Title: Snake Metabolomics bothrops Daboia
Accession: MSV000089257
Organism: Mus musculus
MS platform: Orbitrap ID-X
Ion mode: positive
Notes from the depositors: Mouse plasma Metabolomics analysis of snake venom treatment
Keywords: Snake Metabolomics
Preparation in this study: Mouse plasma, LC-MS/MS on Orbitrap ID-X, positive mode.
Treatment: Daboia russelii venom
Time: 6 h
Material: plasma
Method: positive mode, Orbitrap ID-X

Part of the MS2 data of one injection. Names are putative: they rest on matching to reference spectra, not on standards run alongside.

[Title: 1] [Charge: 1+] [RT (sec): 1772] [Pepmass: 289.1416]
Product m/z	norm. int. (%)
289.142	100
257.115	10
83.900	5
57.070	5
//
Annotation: Ion formula C15H22NaO4+; adduct and structure open. Estimated probability 0.97.

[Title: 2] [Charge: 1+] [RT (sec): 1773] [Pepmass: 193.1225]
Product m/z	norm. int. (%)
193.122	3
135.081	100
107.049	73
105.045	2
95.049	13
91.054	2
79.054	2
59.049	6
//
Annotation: Ion formula C12H17O2+; adduct and structure open. Estimated probability 1.00.

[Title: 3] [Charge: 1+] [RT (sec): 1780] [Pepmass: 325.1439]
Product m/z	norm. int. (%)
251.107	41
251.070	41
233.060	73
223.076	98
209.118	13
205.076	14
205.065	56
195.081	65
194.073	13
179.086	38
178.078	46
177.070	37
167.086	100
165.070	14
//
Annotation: Assigned ions: 223.076 C15H11O2+, 167.086 C13H11+. Ion formula C20H21O4+; adduct and structure open. Estimated probability 0.99.

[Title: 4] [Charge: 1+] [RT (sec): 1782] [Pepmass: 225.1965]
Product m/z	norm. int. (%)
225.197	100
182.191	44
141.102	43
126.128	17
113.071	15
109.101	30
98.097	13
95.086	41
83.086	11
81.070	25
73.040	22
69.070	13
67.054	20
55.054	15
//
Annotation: Assigned ions: 182.191 C12H24N+, 141.102 C7H13N2O+, 109.101 C8H13+, 95.086 C7H11+. C13H25N2O+; most likely C13H24N2O as [M+H]+. No structure assigned. Estimated probability 0.94.

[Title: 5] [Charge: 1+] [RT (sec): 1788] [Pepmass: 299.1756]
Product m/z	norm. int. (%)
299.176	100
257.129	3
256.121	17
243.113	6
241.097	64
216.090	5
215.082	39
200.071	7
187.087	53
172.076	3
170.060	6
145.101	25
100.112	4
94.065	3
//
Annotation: 6PPD-quinone, C18H22N2O2, [M+H]+, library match (level 2). SMILES CC(C)CC(C)NC1=CC(=O)C(Nc2ccccc2)=CC1=O

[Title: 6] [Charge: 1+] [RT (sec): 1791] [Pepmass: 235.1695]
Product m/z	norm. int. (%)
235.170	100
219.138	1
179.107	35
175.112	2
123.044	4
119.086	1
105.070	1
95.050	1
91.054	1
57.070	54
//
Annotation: [M+H]+ of 3,5-Ditert-butyl-4-hydroxybenzaldehyde (C15H22O2); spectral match. CC(C)(C)c1cc(C=O)cc(C(C)(C)C)c1O Alternative with the same formula: Petasol (C=C(C)C1CC2(C)C(=CC1=O)CCC(O)C2C).

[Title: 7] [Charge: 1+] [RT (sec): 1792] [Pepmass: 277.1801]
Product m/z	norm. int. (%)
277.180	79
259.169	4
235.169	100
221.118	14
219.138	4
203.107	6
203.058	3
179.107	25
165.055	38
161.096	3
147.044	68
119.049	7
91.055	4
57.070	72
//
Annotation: Ion formula C17H25O3+; adduct and structure open. Estimated probability 0.97.

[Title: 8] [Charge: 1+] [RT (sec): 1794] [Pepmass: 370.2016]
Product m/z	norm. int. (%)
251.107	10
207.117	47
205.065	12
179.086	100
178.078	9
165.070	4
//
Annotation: Peaks explained: 207.117 C16H15+, 179.086 C14H11+. Ion formula C22H28NO4+; adduct and structure open. Estimated probability 0.92.
